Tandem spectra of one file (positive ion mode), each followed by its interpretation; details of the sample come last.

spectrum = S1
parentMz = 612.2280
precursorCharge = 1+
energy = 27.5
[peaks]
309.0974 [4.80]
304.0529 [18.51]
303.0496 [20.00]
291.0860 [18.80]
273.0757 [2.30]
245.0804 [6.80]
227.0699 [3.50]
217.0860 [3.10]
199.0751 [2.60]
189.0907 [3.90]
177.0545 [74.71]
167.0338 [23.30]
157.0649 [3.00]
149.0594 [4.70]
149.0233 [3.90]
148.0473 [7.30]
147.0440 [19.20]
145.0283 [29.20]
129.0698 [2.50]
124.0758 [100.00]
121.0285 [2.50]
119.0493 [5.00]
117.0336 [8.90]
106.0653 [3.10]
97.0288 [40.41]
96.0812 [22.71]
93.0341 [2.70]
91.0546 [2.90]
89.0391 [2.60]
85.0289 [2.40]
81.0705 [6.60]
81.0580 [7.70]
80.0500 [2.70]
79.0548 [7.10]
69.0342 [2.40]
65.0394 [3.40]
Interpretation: Composition C28H38NO14+; not identified further. Confidence 0.91.
Peak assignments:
  309.0974 = C15H17O7+
  303.0496 = C15H11O7+
  291.0860 = C15H15O6+
  245.0804 = C14H13O4+
  177.0545 = C10H9O3+
  167.0338 = C8H7O4+
  149.0594 = C9H9O2+
  147.0440 = C9H7O2+
  145.0283 = C9H5O2+
  119.0493 = C8H7O+
  117.0336 = C8H5O+
  97.0288 = C5H5O2+
  81.0705 = C6H9+
  79.0548 = C6H7+

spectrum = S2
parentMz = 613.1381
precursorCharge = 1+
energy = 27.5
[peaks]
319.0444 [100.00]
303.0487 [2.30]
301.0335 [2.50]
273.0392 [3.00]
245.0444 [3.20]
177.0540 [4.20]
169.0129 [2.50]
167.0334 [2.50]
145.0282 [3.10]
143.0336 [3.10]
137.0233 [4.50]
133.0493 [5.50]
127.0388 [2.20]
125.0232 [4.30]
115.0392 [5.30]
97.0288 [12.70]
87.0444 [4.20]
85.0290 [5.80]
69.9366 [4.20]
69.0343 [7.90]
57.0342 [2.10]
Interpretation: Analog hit: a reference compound | O=c1c(OC2OC(CO)C(O)C(O)C2OC2OCC(O)(CO)C2O)c(-c2ccc(O)c(O)c2)oc2cc(O)cc(O)c12 | [M+H]+ | delta +15.9949 | +O. So [M+H]+ of C26H28O17. Probably an extra oxygen (hydroxylated or oxidized form); the site is not known. Treat the relationship as a lead only.
Peak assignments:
  319.0444 = C15H11O8+
  301.0335 = C15H9O7+
  273.0392 = C14H9O6+
  245.0444 = C13H9O5+
  169.0129 = C7H5O5+
  143.0336 = C6H7O4+
  137.0233 = C7H5O3+
  127.0388 = C6H7O3+
  125.0232 = C6H5O3+
  115.0392 = C5H7O3+
  97.0288 = C5H5O2+
  87.0444 = C4H7O2+
  85.0290 = C4H5O2+
  69.0343 = C4H5O+
  57.0342 = C3H5O+

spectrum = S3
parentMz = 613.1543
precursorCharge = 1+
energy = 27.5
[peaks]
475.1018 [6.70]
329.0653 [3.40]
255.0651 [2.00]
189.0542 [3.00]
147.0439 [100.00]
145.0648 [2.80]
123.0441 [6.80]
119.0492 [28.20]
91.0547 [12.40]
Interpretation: Likely formula C30H28O14 ([M+H]+, ion C30H29O14+). Confidence 0.98.
Structure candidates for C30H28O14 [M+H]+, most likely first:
  O=C(C=Cc1ccc(O)cc1)OC1C(Oc2cc(O)c3c(c2)OC(c2ccc(O)c(O)c2)C(O)C3=O)OC(CO)C(O)C1O (in silico) 0.12
  O=C(C=Cc1ccc(O)cc1)OC1C(OC2C(=O)c3c(O)cc(O)cc3OC2c2ccc(O)c(O)c2)OC(CO)C(O)C1O (in silico) 0.05
  O=C(C=Cc1ccc(O)cc1)OCC1OC(OC2=Cc3c(O)cc(O)cc3OC2c2cc(O)c(O)c(O)c2)C(O)C(O)C1O 0.04
  something else 0.79
Peak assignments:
  475.1018 = C26H19O9+
  147.0439 = C9H7O2+
  123.0441 = C7H7O2+
  119.0492 = C8H7O+
  91.0547 = C7H7+

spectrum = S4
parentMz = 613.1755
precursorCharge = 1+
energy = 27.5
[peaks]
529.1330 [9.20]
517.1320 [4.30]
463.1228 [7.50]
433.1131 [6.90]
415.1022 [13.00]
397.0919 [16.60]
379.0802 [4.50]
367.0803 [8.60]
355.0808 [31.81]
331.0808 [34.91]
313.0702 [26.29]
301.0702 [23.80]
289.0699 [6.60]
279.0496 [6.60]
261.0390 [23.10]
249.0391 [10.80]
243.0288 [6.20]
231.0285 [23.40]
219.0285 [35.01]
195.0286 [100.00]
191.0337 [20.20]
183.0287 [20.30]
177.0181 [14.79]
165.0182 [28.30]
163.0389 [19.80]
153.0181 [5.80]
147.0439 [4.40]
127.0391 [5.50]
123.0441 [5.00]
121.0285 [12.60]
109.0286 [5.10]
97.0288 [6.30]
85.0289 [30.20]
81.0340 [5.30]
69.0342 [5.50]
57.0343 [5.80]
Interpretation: Likely formula C27H32O16 ([M+H]+, ion C27H33O16+). Likely class: Flavonoids. Confidence 0.99.
Peak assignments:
  529.1330 = C26H25O12+
  517.1320 = C25H25O12+
  463.1228 = C22H23O11+
  433.1131 = C21H21O10+
  415.1022 = C21H19O9+
  355.0808 = C19H15O7+
  331.0808 = C17H15O7+
  313.0702 = C17H13O6+
  301.0702 = C16H13O6+
  289.0699 = C15H13O6+
  279.0496 = C13H11O7+
  261.0390 = C13H9O6+
  249.0391 = C12H9O6+
  243.0288 = C13H7O5+
  231.0285 = C12H7O5+
  219.0285 = C11H7O5+
  195.0286 = C9H7O5+
  191.0337 = C10H7O4+
  183.0287 = C8H7O5+
  177.0181 = C9H5O4+
  165.0182 = C8H5O4+
  163.0389 = C9H7O3+
  153.0181 = C7H5O4+
  147.0439 = C9H7O2+
  127.0391 = C6H7O3+
  123.0441 = C7H7O2+
  121.0285 = C7H5O2+
  109.0286 = C6H5O2+
  97.0288 = C5H5O2+
  85.0289 = C4H5O2+
  81.0340 = C5H5O+
  69.0342 = C4H5O+
  57.0343 = C3H5O+

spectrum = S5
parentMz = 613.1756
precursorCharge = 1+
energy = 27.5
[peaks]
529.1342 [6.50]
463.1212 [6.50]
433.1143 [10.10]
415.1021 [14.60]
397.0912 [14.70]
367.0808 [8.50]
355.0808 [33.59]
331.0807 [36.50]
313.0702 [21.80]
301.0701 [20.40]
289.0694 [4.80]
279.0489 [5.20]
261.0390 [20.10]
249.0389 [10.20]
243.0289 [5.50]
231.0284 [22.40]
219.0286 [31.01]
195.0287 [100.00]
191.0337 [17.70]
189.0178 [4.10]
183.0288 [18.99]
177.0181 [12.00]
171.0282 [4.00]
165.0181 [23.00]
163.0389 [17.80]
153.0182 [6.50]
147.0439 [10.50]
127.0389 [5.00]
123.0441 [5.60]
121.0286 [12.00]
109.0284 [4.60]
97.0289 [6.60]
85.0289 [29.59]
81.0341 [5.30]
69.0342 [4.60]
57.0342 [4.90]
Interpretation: Likely formula C27H32O16 ([M+H]+, ion C27H33O16+). Likely class: Flavonoids. Confidence 0.99.
Peak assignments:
  529.1342 = C26H25O12+
  433.1143 = C21H21O10+
  415.1021 = C21H19O9+
  355.0808 = C19H15O7+
  331.0807 = C17H15O7+
  313.0702 = C17H13O6+
  301.0701 = C16H13O6+
  279.0489 = C13H11O7+
  261.0390 = C13H9O6+
  249.0389 = C12H9O6+
  243.0289 = C13H7O5+
  231.0284 = C12H7O5+
  219.0286 = C11H7O5+
  195.0287 = C9H7O5+
  191.0337 = C10H7O4+
  183.0288 = C8H7O5+
  177.0181 = C9H5O4+
  171.0282 = C7H7O5+
  165.0181 = C8H5O4+
  163.0389 = C9H7O3+
  153.0182 = C7H5O4+
  147.0439 = C9H7O2+
  127.0389 = C6H7O3+
  123.0441 = C7H7O2+
  121.0286 = C7H5O2+
  109.0284 = C6H5O2+
  97.0289 = C5H5O2+
  85.0289 = C4H5O2+
  81.0341 = C5H5O+
  69.0342 = C4H5O+
  57.0342 = C3H5O+

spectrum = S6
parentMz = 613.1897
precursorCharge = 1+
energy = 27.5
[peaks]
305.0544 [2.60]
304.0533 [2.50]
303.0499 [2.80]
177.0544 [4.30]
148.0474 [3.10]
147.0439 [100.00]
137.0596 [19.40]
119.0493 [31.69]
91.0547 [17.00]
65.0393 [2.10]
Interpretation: Composition C31H33O13+; not identified further. Confidence 0.93.
Peak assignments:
  177.0544 = C10H9O3+
  147.0439 = C9H7O2+
  137.0596 = C8H9O2+
  119.0493 = C8H7O+
  91.0547 = C7H7+

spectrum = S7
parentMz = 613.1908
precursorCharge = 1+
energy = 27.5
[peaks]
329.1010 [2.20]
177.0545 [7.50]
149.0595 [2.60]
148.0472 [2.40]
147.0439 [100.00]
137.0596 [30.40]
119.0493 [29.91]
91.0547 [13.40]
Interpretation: Composition C31H33O13+; not identified further. Confidence 0.93.
Peak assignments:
  177.0545 = C10H9O3+
  147.0439 = C9H7O2+
  137.0596 = C8H9O2+
  119.0493 = C8H7O+
  91.0547 = C7H7+

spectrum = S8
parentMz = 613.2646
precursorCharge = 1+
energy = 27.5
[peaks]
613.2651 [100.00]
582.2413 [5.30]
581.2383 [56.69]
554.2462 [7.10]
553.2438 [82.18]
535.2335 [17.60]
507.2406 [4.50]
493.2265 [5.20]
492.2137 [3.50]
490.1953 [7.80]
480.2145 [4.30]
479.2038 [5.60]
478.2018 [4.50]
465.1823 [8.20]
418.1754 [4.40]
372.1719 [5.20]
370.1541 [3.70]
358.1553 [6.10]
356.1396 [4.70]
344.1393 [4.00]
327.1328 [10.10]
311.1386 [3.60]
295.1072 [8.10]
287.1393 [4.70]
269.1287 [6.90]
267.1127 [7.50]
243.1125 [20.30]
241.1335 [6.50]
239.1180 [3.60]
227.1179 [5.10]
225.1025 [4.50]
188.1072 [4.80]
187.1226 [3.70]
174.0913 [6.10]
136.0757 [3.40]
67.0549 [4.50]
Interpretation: Likely formula C34H36N4O7 ([M+H]+, ion C34H37N4O7+). Likely class: Tetrapyrroles and derivatives. Confidence 0.91.
Peak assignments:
  613.2651 = C34H37N4O7+ (precursor)
  581.2383 = C33H33N4O6+
  553.2438 = C32H33N4O5+
  535.2335 = C32H31N4O4+
  492.2137 = C27H30N3O6+
  478.2018 = C31H28NO4+
  465.1823 = C29H25N2O4+
  418.1754 = C24H24N3O4+
  370.1541 = C23H20N3O2+
  358.1553 = C22H20N3O2+
  356.1396 = C22H18N3O2+
  344.1393 = C21H18N3O2+
  327.1328 = C18H19N2O4+
  311.1386 = C18H19N2O3+
  295.1072 = C17H15N2O3+
  287.1393 = C16H19N2O3+
  269.1287 = C16H17N2O2+
  267.1127 = C16H15N2O2+
  243.1125 = C14H15N2O2+
  241.1335 = C15H17N2O+
  239.1180 = C15H15N2O+
  227.1179 = C14H15N2O+
  225.1025 = C14H13N2O+
  188.1072 = C12H14NO+
  187.1226 = C12H15N2+
  174.0913 = C11H12NO+
  136.0757 = C8H10NO+
  67.0549 = C5H7+

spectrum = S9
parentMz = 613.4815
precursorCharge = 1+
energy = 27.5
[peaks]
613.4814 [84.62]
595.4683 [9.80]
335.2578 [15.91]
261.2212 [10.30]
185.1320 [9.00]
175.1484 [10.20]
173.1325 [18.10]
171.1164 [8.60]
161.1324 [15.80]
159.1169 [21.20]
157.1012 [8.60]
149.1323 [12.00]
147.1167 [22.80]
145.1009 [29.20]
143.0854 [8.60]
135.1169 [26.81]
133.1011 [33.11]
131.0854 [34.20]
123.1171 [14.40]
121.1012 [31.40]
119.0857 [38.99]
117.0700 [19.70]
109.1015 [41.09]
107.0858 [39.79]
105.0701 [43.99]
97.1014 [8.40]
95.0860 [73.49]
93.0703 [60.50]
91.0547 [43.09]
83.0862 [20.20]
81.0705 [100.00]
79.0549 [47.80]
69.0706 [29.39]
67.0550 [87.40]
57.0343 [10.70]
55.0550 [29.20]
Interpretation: Likely formula C39H64O5 ([M+H]+, ion C39H65O5+). Likely class: Glycerolipids. Confidence 0.98.
Peak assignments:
  613.4814 = C39H65O5+ (precursor)
  335.2578 = C21H35O3+
  261.2212 = C18H29O+
  185.1320 = C14H17+
  175.1484 = C13H19+
  173.1325 = C13H17+
  171.1164 = C13H15+
  161.1324 = C12H17+
  159.1169 = C12H15+
  157.1012 = C12H13+
  149.1323 = C11H17+
  147.1167 = C11H15+
  145.1009 = C11H13+
  143.0854 = C11H11+
  135.1169 = C10H15+
  133.1011 = C10H13+
  131.0854 = C10H11+
  123.1171 = C9H15+
  121.1012 = C9H13+
  119.0857 = C9H11+
  117.0700 = C9H9+
  109.1015 = C8H13+
  107.0858 = C8H11+
  105.0701 = C8H9+
  97.1014 = C7H13+
  95.0860 = C7H11+
  93.0703 = C7H9+
  91.0547 = C7H7+
  83.0862 = C6H11+
  81.0705 = C6H9+
  79.0549 = C6H7+
  69.0706 = C5H9+
  67.0550 = C5H7+
  57.0343 = C3H5O+
  55.0550 = C4H7+

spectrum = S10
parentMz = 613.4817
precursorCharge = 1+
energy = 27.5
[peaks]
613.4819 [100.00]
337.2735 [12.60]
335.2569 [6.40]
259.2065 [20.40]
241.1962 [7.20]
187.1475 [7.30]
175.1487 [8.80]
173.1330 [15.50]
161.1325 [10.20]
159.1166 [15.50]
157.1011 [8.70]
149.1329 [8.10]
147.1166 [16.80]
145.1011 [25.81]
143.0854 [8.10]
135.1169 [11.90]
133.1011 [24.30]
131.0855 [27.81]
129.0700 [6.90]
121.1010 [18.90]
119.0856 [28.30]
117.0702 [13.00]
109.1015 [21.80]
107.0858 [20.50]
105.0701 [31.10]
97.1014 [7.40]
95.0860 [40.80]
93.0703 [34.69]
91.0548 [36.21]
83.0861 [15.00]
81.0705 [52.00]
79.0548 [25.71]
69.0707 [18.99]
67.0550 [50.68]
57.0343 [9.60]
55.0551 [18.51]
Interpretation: Likely formula C39H64O5 ([M+H]+, ion C39H65O5+). Confidence 0.98.
Peak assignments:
  613.4819 = C39H65O5+ (precursor)
  337.2735 = C21H37O3+
  335.2569 = C21H35O3+
  259.2065 = C18H27O+
  187.1475 = C14H19+
  175.1487 = C13H19+
  173.1330 = C13H17+
  161.1325 = C12H17+
  159.1166 = C12H15+
  157.1011 = C12H13+
  149.1329 = C11H17+
  147.1166 = C11H15+
  145.1011 = C11H13+
  143.0854 = C11H11+
  135.1169 = C10H15+
  133.1011 = C10H13+
  131.0855 = C10H11+
  129.0700 = C10H9+
  121.1010 = C9H13+
  119.0856 = C9H11+
  117.0702 = C9H9+
  109.1015 = C8H13+
  107.0858 = C8H11+
  105.0701 = C8H9+
  97.1014 = C7H13+
  95.0860 = C7H11+
  93.0703 = C7H9+
  91.0548 = C7H7+
  83.0861 = C6H11+
  81.0705 = C6H9+
  79.0548 = C6H7+
  69.0707 = C5H9+
  67.0550 = C5H7+
  57.0343 = C3H5O+
  55.0551 = C4H7+

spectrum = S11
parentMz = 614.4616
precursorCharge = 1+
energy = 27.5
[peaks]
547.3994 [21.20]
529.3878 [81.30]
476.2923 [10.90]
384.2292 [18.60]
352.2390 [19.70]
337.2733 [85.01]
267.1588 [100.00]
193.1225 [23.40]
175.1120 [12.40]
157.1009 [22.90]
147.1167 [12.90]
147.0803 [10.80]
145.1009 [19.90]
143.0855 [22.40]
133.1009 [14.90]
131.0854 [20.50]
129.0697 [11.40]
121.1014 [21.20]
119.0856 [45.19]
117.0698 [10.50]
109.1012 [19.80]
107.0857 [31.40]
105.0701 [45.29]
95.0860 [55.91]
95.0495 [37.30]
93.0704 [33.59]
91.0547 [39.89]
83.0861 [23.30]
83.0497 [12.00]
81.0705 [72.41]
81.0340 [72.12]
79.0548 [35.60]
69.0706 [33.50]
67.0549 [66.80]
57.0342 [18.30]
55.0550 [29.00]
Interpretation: Likely formula C34H60O8 ([M+NH4]+, ion C34H64NO8+). Confidence 0.97.
Peak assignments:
  547.3994 = C33H55O6+
  529.3878 = C33H53O5+
  337.2733 = C21H37O3+
  267.1588 = C15H23O4+
  193.1225 = C12H17O2+
  175.1120 = C12H15O+
  157.1009 = C12H13+
  147.1167 = C11H15+
  147.0803 = C10H11O+
  145.1009 = C11H13+
  143.0855 = C11H11+
  133.1009 = C10H13+
  131.0854 = C10H11+
  129.0697 = C10H9+
  121.1014 = C9H13+
  119.0856 = C9H11+
  117.0698 = C9H9+
  109.1012 = C8H13+
  107.0857 = C8H11+
  105.0701 = C8H9+
  95.0860 = C7H11+
  95.0495 = C6H7O+
  93.0704 = C7H9+
  91.0547 = C7H7+
  83.0861 = C6H11+
  83.0497 = C5H7O+
  81.0705 = C6H9+
  81.0340 = C5H5O+
  79.0548 = C6H7+
  69.0706 = C5H9+
  67.0549 = C5H7+
  57.0342 = C3H5O+
  55.0550 = C4H7+

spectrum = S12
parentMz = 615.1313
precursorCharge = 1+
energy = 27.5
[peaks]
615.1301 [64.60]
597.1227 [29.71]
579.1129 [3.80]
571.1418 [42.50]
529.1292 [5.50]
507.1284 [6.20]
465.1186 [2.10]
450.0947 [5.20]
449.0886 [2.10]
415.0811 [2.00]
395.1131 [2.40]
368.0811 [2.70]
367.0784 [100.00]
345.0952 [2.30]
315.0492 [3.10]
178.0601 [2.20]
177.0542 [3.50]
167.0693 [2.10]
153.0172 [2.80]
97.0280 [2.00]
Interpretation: Likely formula C27H28O15 ([M+Na]+, ion C27H28NaO15+). Confidence 0.99.
Peak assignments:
  615.1301 = C27H28NaO15+ (precursor)
  597.1227 = C27H26NaO14+
  571.1418 = C26H28NaO13+
  367.0784 = C18H16NaO7+

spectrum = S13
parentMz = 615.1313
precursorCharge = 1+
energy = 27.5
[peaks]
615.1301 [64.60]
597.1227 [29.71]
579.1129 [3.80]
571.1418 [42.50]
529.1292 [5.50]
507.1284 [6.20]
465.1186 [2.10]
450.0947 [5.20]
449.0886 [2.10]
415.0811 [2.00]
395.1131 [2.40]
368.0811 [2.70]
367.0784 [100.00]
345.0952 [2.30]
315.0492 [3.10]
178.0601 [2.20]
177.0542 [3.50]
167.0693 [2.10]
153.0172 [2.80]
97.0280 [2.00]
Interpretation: Likely formula C27H28O15 ([M+Na]+, ion C27H28NaO15+). Confidence 0.99.
Peak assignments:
  615.1301 = C27H28NaO15+ (precursor)
  597.1227 = C27H26NaO14+
  571.1418 = C26H28NaO13+
  367.0784 = C18H16NaO7+

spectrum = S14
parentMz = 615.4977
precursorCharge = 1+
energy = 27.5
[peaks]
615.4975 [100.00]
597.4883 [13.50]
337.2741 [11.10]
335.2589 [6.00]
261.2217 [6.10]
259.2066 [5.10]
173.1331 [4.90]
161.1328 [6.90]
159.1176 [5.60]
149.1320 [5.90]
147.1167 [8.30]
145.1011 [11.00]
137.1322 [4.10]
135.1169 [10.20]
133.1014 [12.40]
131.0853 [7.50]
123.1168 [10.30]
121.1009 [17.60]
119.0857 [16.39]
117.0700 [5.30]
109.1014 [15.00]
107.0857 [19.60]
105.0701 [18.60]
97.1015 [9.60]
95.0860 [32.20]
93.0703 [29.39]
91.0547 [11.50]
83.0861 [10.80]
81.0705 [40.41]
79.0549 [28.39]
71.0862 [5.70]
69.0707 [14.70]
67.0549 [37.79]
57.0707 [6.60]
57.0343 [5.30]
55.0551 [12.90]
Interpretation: Likely formula C39H66O5 ([M+H]+, ion C39H67O5+). Confidence 0.95.
Peak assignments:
  615.4975 = C39H67O5+ (precursor)
  597.4883 = C39H65O4+
  337.2741 = C21H37O3+
  335.2589 = C21H35O3+
  261.2217 = C18H29O+
  173.1331 = C13H17+
  161.1328 = C12H17+
  159.1176 = C12H15+
  149.1320 = C11H17+
  147.1167 = C11H15+
  145.1011 = C11H13+
  137.1322 = C10H17+
  135.1169 = C10H15+
  133.1014 = C10H13+
  131.0853 = C10H11+
  123.1168 = C9H15+
  121.1009 = C9H13+
  119.0857 = C9H11+
  117.0700 = C9H9+
  109.1014 = C8H13+
  107.0857 = C8H11+
  105.0701 = C8H9+
  97.1015 = C7H13+
  95.0860 = C7H11+
  93.0703 = C7H9+
  91.0547 = C7H7+
  83.0861 = C6H11+
  81.0705 = C6H9+
  79.0549 = C6H7+
  71.0862 = C5H11+
  69.0707 = C5H9+
  67.0549 = C5H7+
  57.0707 = C4H9+
  57.0343 = C3H5O+
  55.0551 = C4H7+

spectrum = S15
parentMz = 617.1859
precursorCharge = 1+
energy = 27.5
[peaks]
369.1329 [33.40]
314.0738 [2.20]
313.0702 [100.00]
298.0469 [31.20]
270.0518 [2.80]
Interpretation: Likely formula C30H32O14 ([M+H]+, ion C30H33O14+). Confidence 0.95.
Peak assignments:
  369.1329 = C21H21O6+
  313.0702 = C17H13O6+
  298.0469 = C16H10O6+•

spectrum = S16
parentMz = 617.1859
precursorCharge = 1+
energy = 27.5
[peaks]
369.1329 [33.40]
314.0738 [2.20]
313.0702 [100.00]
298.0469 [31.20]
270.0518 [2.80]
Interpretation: Likely formula C30H32O14 ([M+H]+, ion C30H33O14+). Confidence 0.95.
Peak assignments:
  369.1329 = C21H21O6+
  313.0702 = C17H13O6+
  298.0469 = C16H10O6+•

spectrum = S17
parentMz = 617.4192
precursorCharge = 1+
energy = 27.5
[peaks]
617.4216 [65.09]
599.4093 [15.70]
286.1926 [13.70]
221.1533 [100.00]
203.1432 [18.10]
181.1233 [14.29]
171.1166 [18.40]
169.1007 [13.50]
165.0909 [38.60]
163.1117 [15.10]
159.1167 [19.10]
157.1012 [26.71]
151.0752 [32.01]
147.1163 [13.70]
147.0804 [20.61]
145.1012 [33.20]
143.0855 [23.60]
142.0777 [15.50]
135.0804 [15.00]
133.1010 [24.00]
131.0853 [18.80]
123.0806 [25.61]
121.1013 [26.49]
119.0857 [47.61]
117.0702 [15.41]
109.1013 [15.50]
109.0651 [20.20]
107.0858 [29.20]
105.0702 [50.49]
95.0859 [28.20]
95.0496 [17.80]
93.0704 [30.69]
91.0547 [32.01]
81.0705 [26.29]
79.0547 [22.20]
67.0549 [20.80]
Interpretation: Likely formula C40H56O5 ([M+H]+, ion C40H57O5+). Confidence 0.95.
Peak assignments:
  617.4216 = C40H57O5+ (precursor)
  599.4093 = C40H55O4+
  286.1926 = C19H26O2+•
  221.1533 = C14H21O2+
  203.1432 = C14H19O+
  171.1166 = C13H15+
  169.1007 = C13H13+
  165.0909 = C10H13O2+
  163.1117 = C11H15O+
  159.1167 = C12H15+
  157.1012 = C12H13+
  151.0752 = C9H11O2+
  147.1163 = C11H15+
  147.0804 = C10H11O+
  145.1012 = C11H13+
  143.0855 = C11H11+
  142.0777 = C11H10+•
  135.0804 = C9H11O+
  133.1010 = C10H13+
  131.0853 = C10H11+
  123.0806 = C8H11O+
  121.1013 = C9H13+
  119.0857 = C9H11+
  117.0702 = C9H9+
  109.1013 = C8H13+
  109.0651 = C7H9O+
  107.0858 = C8H11+
  105.0702 = C8H9+
  95.0859 = C7H11+
  95.0496 = C6H7O+
  93.0704 = C7H9+
  91.0547 = C7H7+
  81.0705 = C6H9+
  79.0547 = C6H7+
  67.0549 = C5H7+

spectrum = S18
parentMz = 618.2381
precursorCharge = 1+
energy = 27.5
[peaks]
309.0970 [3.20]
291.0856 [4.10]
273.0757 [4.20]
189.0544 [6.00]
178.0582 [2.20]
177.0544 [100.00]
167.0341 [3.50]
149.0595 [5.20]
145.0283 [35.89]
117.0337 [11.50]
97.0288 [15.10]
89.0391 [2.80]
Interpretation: Likely formula C27H36O15 ([M+NH4]+, ion C27H40NO15+). Confidence 0.94.
Peak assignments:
  291.0856 = C15H15O6+
  273.0757 = C15H13O5+
  189.0544 = C11H9O3+
  177.0544 = C10H9O3+
  149.0595 = C9H9O2+
  145.0283 = C9H5O2+
  117.0337 = C8H5O+
  97.0288 = C5H5O2+
